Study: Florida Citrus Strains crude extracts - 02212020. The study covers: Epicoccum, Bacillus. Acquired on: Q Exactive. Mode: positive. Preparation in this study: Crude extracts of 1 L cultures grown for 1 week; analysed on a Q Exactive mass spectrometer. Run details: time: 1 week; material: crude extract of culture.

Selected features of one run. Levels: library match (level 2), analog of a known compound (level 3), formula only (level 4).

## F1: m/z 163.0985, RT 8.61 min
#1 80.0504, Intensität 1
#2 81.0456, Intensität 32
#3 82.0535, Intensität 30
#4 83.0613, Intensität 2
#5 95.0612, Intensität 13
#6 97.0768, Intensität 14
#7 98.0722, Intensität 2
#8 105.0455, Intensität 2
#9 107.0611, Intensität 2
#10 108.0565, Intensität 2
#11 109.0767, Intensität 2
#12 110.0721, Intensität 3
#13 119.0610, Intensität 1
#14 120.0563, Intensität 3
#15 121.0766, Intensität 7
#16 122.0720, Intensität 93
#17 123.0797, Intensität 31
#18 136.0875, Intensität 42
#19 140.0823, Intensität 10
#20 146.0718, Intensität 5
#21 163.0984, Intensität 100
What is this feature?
Composition C8H11N4+; not identified further.
Fragment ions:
  163.0984 C8H11N4+ precursor
  146.0718 C8H8N3+ (loss of NH3)
  136.0875 C7H10N3+ (loss of HCN)
  123.0797 C6H9N3+•
  122.0720 C6H8N3+ (loss of C2H3N)
  121.0766 C7H9N2+ (loss of CH2N2)
  97.0768 C5H9N2+ (loss of C3H2N2)
  95.0612 C5H7N2+ (loss of C3H4N2)
  81.0456 C4H5N2+ (loss of C4H6N2)

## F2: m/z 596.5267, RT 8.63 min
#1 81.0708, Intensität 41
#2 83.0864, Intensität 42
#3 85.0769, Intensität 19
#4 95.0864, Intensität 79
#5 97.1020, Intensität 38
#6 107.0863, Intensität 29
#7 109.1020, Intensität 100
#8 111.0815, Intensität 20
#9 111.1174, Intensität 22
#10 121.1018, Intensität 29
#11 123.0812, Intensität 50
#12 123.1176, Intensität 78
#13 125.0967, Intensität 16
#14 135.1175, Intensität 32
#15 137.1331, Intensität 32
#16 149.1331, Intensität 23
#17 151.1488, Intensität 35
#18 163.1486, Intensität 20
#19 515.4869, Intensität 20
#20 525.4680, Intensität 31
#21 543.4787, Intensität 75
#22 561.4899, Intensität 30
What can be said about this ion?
Likely formula C36H66O5 ([M+NH4]+, ion C36H70NO5+).
Fragment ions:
  561.4899 C36H65O4+ (loss of H2O + NH3)
  543.4787 C36H63O3+ (loss of 2 H2O + NH3)
  525.4680 C36H61O2+ (loss of H9NO3)
  163.1486 C12H19+
  151.1488 C11H19+
  149.1331 C11H17+
  137.1331 C10H17+
  135.1175 C10H15+
  125.0967 C8H13O+
  123.1176 C9H15+
  123.0812 C8H11O+
  121.1018 C9H13+
  111.1174 C8H15+
  111.0815 C7H11O+
  109.1020 C8H13+
  107.0863 C8H11+
  97.1020 C7H13+
  95.0864 C7H11+
  83.0864 C6H11+
  81.0708 C6H9+

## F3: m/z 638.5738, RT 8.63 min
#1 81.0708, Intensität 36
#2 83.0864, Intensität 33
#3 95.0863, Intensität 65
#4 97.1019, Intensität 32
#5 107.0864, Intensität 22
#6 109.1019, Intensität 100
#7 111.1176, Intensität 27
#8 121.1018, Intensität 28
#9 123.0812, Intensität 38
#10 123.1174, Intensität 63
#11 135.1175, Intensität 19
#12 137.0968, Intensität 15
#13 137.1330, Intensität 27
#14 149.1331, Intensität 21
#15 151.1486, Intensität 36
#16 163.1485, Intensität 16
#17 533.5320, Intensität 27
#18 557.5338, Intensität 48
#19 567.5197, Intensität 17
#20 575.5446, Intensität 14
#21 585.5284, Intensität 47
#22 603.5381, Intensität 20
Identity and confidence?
Likely formula C39H72O5 ([M+NH4]+, ion C39H76NO5+).
Fragment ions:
  603.5381 C39H71O4+ (loss of H2O + NH3)
  585.5284 C39H69O3+ (loss of 2 H2O + NH3)
  575.5446 C38H71O3+ (loss of CH5NO2)
  557.5338 C38H69O2+ (loss of CH7NO3)
  533.5320 C36H69O2+
  163.1485 C12H19+
  151.1486 C11H19+
  149.1331 C11H17+
  137.1330 C10H17+
  137.0968 C9H13O+
  135.1175 C10H15+
  123.1174 C9H15+
  123.0812 C8H11O+
  121.1018 C9H13+
  111.1176 C8H15+
  109.1019 C8H13+
  107.0864 C8H11+
  97.1019 C7H13+
  95.0863 C7H11+
  83.0864 C6H11+
  81.0708 C6H9+

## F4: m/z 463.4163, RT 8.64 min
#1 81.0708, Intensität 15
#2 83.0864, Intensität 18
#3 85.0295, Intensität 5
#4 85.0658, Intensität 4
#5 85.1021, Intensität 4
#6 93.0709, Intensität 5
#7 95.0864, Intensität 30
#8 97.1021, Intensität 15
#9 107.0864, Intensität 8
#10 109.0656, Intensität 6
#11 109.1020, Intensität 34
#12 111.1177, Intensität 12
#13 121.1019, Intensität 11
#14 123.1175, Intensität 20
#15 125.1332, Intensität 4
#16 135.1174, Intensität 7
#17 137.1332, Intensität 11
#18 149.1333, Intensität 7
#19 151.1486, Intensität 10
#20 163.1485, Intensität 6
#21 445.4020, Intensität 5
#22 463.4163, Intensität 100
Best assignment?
Best ion formula, uncertain: C30H55O3+.
Fragment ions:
  463.4163 C30H55O3+ precursor
  163.1485 C12H19+
  151.1486 C11H19+
  149.1333 C11H17+
  137.1332 C10H17+
  135.1174 C10H15+
  125.1332 C9H17+
  123.1175 C9H15+
  121.1019 C9H13+
  111.1177 C8H15+
  109.1020 C8H13+
  109.0656 C7H9O+
  107.0864 C8H11+
  97.1021 C7H13+
  95.0864 C7H11+
  93.0709 C7H9+
  85.1021 C6H13+
  85.0658 C5H9O+
  85.0295 C4H5O2+
  83.0864 C6H11+
  81.0708 C6H9+

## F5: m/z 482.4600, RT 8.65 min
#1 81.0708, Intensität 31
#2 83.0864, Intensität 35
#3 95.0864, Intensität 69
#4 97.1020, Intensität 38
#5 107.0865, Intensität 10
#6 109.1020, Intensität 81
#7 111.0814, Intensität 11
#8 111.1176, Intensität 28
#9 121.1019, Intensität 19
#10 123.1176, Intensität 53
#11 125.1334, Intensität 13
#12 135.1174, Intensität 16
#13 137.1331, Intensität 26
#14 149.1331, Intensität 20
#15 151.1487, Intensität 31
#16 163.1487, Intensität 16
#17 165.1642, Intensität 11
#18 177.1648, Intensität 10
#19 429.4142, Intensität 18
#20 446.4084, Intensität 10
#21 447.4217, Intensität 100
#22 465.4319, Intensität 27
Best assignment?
Likely formula C30H56O3 ([M+NH4]+, ion C30H60NO3+).
Fragment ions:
  465.4319 C30H57O3+ (loss of NH3)
  447.4217 C30H55O2+ (loss of H2O + NH3)
  177.1648 C13H21+
  165.1642 C12H21+
  163.1487 C12H19+
  151.1487 C11H19+
  149.1331 C11H17+
  137.1331 C10H17+
  135.1174 C10H15+
  125.1334 C9H17+
  123.1176 C9H15+
  121.1019 C9H13+
  111.1176 C8H15+
  111.0814 C7H11O+
  109.1020 C8H13+
  107.0865 C8H11+
  97.1020 C7H13+
  95.0864 C7H11+
  83.0864 C6H11+
  81.0708 C6H9+

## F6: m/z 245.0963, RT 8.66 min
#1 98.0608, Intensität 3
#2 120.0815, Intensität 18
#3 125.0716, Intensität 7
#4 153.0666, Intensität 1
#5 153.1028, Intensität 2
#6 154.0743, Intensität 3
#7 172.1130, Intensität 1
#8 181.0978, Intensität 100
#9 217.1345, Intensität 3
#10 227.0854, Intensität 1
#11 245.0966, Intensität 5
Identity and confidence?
Likely formula C10H16N2O3S ([M+H]+, ion C10H17N2O3S+).
Chance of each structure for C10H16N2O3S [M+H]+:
  40% Cyclo(L-Pro-OMet), C[S+]([O-])CCC1NC(=O)C2CCCN2C1=O
  60% none of these
Fragment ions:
  245.0966 C10H17N2O3S+ precursor
  181.0978 C9H13N2O2+ (loss of CH4OS)
  125.0716 C6H9N2O+
  120.0815 C8H10N+

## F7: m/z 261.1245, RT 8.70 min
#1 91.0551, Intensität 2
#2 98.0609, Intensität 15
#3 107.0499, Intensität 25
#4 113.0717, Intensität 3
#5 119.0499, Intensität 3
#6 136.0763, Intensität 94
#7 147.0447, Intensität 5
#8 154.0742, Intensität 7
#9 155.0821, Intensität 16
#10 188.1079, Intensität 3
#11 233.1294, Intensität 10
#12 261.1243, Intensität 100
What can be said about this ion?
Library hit: cyclo(tyrosyl-prolyl); C14H16N2O3; [M+H]+; O=C1C(Cc2ccc(O)cc2)N=C(O)C2CCCN12. Stereochemistry is not determined.
Fragment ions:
  261.1243 C14H17N2O3+ precursor
  233.1294 C13H17N2O2+ (loss of CO)
  188.1079 C12H14NO+ (loss of C2H3NO2)
  155.0821 C7H11N2O2+ (*C1N=C(O)C2CCCN2C1=O)
  147.0447 C9H7O2+
  136.0763 C8H10NO+ tyrosine immonium
  119.0499 C8H7O+
  113.0717 C5H9N2O+
  107.0499 C7H7O+ hydroxybenzyl
  98.0609 C5H8NO+

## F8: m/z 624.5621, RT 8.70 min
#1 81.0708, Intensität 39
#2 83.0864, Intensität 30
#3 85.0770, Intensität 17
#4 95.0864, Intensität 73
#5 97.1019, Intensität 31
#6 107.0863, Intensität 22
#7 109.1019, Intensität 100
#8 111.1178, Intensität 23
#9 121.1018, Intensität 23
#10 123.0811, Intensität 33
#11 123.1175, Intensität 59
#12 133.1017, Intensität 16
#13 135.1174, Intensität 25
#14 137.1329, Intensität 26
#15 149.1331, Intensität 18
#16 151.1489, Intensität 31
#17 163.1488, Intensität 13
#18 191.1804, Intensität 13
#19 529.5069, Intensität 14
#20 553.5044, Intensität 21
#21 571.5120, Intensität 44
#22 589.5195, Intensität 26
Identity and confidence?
Likely formula C38H70O5 ([M+NH4]+, ion C38H74NO5+).
Fragment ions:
  589.5195 C38H69O4+ (loss of H2O + NH3)
  571.5120 C38H67O3+ (loss of 2 H2O + NH3)
  191.1804 C14H23+
  163.1488 C12H19+
  151.1489 C11H19+
  149.1331 C11H17+
  137.1329 C10H17+
  135.1174 C10H15+
  133.1017 C10H13+
  123.1175 C9H15+
  123.0811 C8H11O+
  121.1018 C9H13+
  111.1178 C8H15+
  109.1019 C8H13+
  107.0863 C8H11+
  97.1019 C7H13+
  95.0864 C7H11+
  83.0864 C6H11+
  81.0708 C6H9+

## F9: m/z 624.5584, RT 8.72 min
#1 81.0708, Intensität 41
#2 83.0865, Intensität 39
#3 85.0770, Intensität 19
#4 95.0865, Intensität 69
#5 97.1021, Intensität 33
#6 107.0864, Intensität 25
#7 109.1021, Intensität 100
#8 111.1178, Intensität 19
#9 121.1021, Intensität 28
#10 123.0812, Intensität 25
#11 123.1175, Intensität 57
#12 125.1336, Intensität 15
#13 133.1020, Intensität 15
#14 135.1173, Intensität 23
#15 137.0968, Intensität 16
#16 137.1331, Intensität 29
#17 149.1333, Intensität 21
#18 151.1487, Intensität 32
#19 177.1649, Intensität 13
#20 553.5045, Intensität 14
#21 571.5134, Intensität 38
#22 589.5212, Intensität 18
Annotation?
Likely formula C38H70O5 ([M+NH4]+, ion C38H74NO5+).
Fragment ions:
  589.5212 C38H69O4+ (loss of H2O + NH3)
  571.5134 C38H67O3+ (loss of 2 H2O + NH3)
  177.1649 C13H21+
  151.1487 C11H19+
  149.1333 C11H17+
  137.1331 C10H17+
  137.0968 C9H13O+
  135.1173 C10H15+
  133.1020 C10H13+
  125.1336 C9H17+
  123.1175 C9H15+
  123.0812 C8H11O+
  121.1021 C9H13+
  111.1178 C8H15+
  109.1021 C8H13+
  107.0864 C8H11+
  97.1021 C7H13+
  95.0865 C7H11+
  83.0865 C6H11+
  81.0708 C6H9+

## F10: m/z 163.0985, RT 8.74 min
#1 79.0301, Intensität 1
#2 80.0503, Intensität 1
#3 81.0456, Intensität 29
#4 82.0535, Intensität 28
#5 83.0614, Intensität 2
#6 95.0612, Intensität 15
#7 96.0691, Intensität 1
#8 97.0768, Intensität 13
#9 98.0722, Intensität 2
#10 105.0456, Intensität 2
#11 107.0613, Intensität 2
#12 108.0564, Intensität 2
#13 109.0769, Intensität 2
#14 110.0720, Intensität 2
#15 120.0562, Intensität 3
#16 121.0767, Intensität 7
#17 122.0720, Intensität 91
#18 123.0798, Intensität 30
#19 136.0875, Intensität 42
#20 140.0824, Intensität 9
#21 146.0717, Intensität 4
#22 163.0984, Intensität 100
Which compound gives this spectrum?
Composition C8H11N4+; not identified further.
Fragment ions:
  163.0984 C8H11N4+ precursor
  146.0717 C8H8N3+ (loss of NH3)
  136.0875 C7H10N3+ (loss of HCN)
  123.0798 C6H9N3+•
  122.0720 C6H8N3+ (loss of C2H3N)
  121.0767 C7H9N2+ (loss of CH2N2)
  97.0768 C5H9N2+ (loss of C3H2N2)
  95.0612 C5H7N2+ (loss of C3H4N2)
  81.0456 C4H5N2+ (loss of C4H6N2)

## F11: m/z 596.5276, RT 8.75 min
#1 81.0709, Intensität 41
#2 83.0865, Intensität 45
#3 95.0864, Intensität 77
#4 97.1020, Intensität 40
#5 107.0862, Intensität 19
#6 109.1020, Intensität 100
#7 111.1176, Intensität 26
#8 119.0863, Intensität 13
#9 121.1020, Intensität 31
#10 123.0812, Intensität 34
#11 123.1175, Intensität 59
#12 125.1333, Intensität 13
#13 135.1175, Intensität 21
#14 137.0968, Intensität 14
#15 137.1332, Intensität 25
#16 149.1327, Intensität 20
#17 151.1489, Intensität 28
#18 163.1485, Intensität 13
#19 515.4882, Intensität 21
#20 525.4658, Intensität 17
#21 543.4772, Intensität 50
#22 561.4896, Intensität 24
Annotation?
Likely formula C36H66O5 ([M+NH4]+, ion C36H70NO5+).
Fragment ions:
  561.4896 C36H65O4+ (loss of H2O + NH3)
  163.1485 C12H19+
  151.1489 C11H19+
  149.1327 C11H17+
  137.1332 C10H17+
  137.0968 C9H13O+
  135.1175 C10H15+
  125.1333 C9H17+
  123.1175 C9H15+
  123.0812 C8H11O+
  121.1020 C9H13+
  119.0863 C9H11+
  111.1176 C8H15+
  109.1020 C8H13+
  107.0862 C8H11+
  97.1020 C7H13+
  95.0864 C7H11+
  83.0865 C6H11+
  81.0709 C6H9+

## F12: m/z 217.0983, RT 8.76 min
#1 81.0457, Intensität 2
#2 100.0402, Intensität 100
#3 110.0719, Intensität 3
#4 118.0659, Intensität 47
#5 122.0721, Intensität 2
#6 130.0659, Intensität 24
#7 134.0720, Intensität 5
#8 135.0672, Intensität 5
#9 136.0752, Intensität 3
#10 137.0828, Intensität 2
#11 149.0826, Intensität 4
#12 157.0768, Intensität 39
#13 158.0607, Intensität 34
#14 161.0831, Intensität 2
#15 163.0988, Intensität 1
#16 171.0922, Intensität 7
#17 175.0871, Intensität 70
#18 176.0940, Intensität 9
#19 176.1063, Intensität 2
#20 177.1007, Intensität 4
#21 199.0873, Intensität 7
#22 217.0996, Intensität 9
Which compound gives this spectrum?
Likely formula C12H12N2O2 ([M+H]+, ion C12H13N2O2+).
Chance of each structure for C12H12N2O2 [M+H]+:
  47% N-Acetyl-beta-oxotryptamine, CC(=O)NCC(=O)c1c[nH]c2ccccc12
  4% N-[(1S)-1-(1H-indol-3-yl)-2-oxoethyl]acetamide, CC(=O)NC(C=O)c1c[nH]c2ccccc12
  49% none of these
Fragment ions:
  217.0996 C12H13N2O2+ precursor
  199.0873 C12H11N2O+ (loss of H2O)
  175.0871 C10H11N2O+ (loss of C2H2O)
  171.0922 C11H11N2+ (loss of CH2O2)
  158.0607 C10H8NO+ (loss of C2H5NO)
  157.0768 C10H9N2+ (loss of C2H4O2)
  130.0659 C9H8N+ (loss of C3H5NO2)
  118.0659 C8H8N+ (loss of C4H5NO2)
  100.0402 C4H6NO2+

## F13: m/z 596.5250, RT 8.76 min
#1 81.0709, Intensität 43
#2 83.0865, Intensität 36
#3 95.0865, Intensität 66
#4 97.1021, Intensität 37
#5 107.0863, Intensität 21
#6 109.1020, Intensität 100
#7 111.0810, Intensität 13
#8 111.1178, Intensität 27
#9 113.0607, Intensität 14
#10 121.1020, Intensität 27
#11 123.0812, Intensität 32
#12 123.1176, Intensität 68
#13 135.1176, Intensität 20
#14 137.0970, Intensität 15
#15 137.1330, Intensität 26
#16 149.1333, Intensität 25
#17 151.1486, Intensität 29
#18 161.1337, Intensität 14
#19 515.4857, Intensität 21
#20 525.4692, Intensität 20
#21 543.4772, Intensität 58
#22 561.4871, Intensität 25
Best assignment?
Likely formula C36H66O5 ([M+NH4]+, ion C36H70NO5+).
Fragment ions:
  525.4692 C36H61O2+ (loss of H9NO3)
  515.4857 C35H63O2+ (loss of CH7NO3)
  161.1337 C12H17+
  151.1486 C11H19+
  149.1333 C11H17+
  137.1330 C10H17+
  137.0970 C9H13O+
  135.1176 C10H15+
  123.1176 C9H15+
  123.0812 C8H11O+
  121.1020 C9H13+
  113.0607 C6H9O2+
  111.1178 C8H15+
  111.0810 C7H11O+
  109.1020 C8H13+
  107.0863 C8H11+
  97.1021 C7H13+
  95.0865 C7H11+
  83.0865 C6H11+
  81.0709 C6H9+

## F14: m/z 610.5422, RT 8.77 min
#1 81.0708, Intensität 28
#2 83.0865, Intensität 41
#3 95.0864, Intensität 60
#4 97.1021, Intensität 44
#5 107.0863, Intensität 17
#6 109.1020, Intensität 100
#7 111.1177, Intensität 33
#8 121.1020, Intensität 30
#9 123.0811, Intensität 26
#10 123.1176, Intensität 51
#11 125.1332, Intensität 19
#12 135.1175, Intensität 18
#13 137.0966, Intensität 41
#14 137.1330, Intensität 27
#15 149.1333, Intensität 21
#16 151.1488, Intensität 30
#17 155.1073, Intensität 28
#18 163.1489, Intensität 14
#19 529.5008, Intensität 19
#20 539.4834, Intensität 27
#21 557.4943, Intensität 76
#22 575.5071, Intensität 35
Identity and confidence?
Formula only (level 4): C37H68O5, [M+NH4]+.
Fragment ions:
  575.5071 C37H67O4+ (loss of H2O + NH3)
  557.4943 C37H65O3+ (loss of 2 H2O + NH3)
  539.4834 C37H63O2+ (loss of H9NO3)
  529.5008 C36H65O2+ (loss of CH7NO3)
  163.1489 C12H19+
  155.1073 C9H15O2+
  151.1488 C11H19+
  149.1333 C11H17+
  137.1330 C10H17+
  137.0966 C9H13O+
  135.1175 C10H15+
  125.1332 C9H17+
  123.1176 C9H15+
  123.0811 C8H11O+
  121.1020 C9H13+
  111.1177 C8H15+
  109.1020 C8H13+
  107.0863 C8H11+
  97.1021 C7H13+
  95.0864 C7H11+
  83.0865 C6H11+
  81.0708 C6H9+

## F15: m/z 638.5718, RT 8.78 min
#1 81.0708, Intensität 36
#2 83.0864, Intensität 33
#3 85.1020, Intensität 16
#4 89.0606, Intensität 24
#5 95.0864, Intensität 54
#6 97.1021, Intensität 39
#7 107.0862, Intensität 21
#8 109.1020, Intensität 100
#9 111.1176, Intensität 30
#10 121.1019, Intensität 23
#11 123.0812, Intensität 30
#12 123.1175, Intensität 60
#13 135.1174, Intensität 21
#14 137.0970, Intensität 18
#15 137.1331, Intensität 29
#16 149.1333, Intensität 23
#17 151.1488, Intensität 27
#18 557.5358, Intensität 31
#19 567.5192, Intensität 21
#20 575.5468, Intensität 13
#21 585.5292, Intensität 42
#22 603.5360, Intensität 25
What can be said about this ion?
Likely formula C39H72O5 ([M+NH4]+, ion C39H76NO5+).
Fragment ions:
  603.5360 C39H71O4+ (loss of H2O + NH3)
  585.5292 C39H69O3+ (loss of 2 H2O + NH3)
  151.1488 C11H19+
  149.1333 C11H17+
  137.1331 C10H17+
  137.0970 C9H13O+
  135.1174 C10H15+
  123.1175 C9H15+
  123.0812 C8H11O+
  121.1019 C9H13+
  111.1176 C8H15+
  109.1020 C8H13+
  107.0862 C8H11+
  97.1021 C7H13+
  95.0864 C7H11+
  85.1020 C6H13+
  83.0864 C6H11+
  81.0708 C6H9+

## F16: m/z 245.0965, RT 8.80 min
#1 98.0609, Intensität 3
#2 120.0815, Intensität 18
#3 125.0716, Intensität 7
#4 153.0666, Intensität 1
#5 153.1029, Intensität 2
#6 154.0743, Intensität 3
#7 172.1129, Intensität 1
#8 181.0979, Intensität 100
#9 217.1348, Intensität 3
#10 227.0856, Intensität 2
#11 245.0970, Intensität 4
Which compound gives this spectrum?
Likely formula C10H16N2O3S ([M+H]+, ion C10H17N2O3S+). Likely class: Carboxylic acids and derivatives.
Chance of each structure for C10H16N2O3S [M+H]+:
  40% Cyclo(L-Pro-OMet), C[S+]([O-])CCC1NC(=O)C2CCCN2C1=O
  60% none of these
Fragment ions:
  245.0970 C10H17N2O3S+ precursor
  181.0979 C9H13N2O2+ (loss of CH4OS)
  125.0716 C6H9N2O+
  120.0815 C8H10N+

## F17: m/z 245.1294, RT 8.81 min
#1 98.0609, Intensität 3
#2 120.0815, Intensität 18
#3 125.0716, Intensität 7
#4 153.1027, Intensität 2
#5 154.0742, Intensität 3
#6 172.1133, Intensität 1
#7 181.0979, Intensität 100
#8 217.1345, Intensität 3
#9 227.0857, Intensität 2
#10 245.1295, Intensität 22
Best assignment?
Composition C14H17N2O2+; not identified further.
Fragment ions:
  245.1295 C14H17N2O2+ precursor
  181.0979 C9H13N2O2+ (loss of C5H4)
  125.0716 C6H9N2O+
  120.0815 C8H10N+

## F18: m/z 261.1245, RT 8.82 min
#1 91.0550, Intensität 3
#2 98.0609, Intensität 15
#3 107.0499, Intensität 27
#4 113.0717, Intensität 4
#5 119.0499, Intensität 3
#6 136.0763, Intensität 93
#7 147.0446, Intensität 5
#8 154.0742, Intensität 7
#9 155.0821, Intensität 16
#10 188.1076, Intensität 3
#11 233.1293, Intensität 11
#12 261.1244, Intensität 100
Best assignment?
[M+H]+ of cyclo(tyrosyl-prolyl) (C14H16N2O3); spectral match. O=C1C(Cc2ccc(O)cc2)N=C(O)C2CCCN12 Isomers are not excluded.
Fragment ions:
  261.1244 C14H17N2O3+ precursor
  233.1293 C13H17N2O2+ (loss of CO)
  188.1076 C12H14NO+ (loss of C2H3NO2)
  155.0821 C7H11N2O2+ (*C1N=C(O)C2CCCN2C1=O)
  147.0446 C9H7O2+
  136.0763 C8H10NO+ tyrosine immonium
  119.0499 C8H7O+
  113.0717 C5H9N2O+
  107.0499 C7H7O+ hydroxybenzyl
  98.0609 C5H8NO+

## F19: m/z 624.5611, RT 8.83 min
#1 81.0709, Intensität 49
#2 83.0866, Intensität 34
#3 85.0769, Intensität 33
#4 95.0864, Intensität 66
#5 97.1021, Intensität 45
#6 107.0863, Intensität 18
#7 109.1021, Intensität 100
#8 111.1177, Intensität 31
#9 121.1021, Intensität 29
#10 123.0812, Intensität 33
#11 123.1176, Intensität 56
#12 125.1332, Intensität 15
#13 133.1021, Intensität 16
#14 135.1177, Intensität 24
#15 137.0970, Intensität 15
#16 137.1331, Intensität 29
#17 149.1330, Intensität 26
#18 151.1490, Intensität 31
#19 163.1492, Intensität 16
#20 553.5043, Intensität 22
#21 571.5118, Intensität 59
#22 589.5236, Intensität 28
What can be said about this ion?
Likely formula C38H70O5 ([M+NH4]+, ion C38H74NO5+).
Fragment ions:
  589.5236 C38H69O4+ (loss of H2O + NH3)
  571.5118 C38H67O3+ (loss of 2 H2O + NH3)
  163.1492 C12H19+
  151.1490 C11H19+
  149.1330 C11H17+
  137.1331 C10H17+
  137.0970 C9H13O+
  135.1177 C10H15+
  133.1021 C10H13+
  125.1332 C9H17+
  123.1176 C9H15+
  123.0812 C8H11O+
  121.1021 C9H13+
  111.1177 C8H15+
  109.1021 C8H13+
  107.0863 C8H11+
  97.1021 C7H13+
  95.0864 C7H11+
  83.0866 C6H11+
  81.0709 C6H9+

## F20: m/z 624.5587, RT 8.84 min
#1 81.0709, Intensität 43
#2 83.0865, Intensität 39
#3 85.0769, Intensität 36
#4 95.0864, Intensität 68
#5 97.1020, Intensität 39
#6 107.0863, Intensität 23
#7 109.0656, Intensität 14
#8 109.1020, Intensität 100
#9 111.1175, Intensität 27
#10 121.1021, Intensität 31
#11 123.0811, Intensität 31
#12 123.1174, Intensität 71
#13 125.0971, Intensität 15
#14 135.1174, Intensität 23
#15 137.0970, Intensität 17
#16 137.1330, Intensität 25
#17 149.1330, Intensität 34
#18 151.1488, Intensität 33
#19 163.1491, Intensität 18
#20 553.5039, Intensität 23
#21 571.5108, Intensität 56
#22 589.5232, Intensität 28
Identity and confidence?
Likely formula C38H70O5 ([M+NH4]+, ion C38H74NO5+).
Fragment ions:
  589.5232 C38H69O4+ (loss of H2O + NH3)
  571.5108 C38H67O3+ (loss of 2 H2O + NH3)
  163.1491 C12H19+
  151.1488 C11H19+
  149.1330 C11H17+
  137.1330 C10H17+
  137.0970 C9H13O+
  135.1174 C10H15+
  125.0971 C8H13O+
  123.1174 C9H15+
  123.0811 C8H11O+
  121.1021 C9H13+
  111.1175 C8H15+
  109.1020 C8H13+
  109.0656 C7H9O+
  107.0863 C8H11+
  97.1020 C7H13+
  95.0864 C7H11+
  83.0865 C6H11+
  81.0709 C6H9+
